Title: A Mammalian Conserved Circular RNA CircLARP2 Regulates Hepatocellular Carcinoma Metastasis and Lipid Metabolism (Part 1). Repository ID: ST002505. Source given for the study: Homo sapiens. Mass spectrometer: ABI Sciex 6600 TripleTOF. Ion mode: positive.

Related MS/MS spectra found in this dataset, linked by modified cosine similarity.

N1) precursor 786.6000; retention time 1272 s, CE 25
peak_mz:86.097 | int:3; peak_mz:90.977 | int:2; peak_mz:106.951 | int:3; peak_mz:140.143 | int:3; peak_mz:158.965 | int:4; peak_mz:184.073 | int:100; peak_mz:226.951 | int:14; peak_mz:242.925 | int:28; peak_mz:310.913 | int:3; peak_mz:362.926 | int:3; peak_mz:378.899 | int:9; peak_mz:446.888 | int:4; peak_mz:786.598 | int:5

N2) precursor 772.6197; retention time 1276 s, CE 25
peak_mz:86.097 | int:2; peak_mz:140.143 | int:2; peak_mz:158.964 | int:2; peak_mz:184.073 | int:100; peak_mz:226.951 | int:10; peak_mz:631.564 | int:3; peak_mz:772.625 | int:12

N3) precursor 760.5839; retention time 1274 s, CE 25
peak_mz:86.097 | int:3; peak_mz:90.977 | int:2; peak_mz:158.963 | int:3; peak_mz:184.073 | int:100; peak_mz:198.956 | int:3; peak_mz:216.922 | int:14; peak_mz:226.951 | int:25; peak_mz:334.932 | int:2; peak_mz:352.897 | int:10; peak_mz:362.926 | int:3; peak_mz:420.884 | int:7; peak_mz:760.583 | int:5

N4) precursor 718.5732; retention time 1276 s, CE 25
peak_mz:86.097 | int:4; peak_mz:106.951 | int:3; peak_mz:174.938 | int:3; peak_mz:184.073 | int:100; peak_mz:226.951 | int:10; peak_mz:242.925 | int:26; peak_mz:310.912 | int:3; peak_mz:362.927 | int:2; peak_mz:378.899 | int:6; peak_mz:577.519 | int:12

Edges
N2 vs N4: delta m/z 54.047, +C4H6
N1 vs N2: delta m/z 13.980, +O -H2
N1 vs N3: delta m/z 26.016, +C2H2

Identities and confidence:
N2: Lipid: PC O-36:2 (C44H86NO7P, [M+H]+).
N4: ether phosphatidylcholine; PC O-32:1; C40H80NO7P; [M+H]+.
N1: Level 3: PC 36:2 | C44H84NO8P | [M+H]+.
N3: Lipid: PC 34:1 (C42H82NO8P, [M+H]+). Only the total of carbons and double bonds is known.
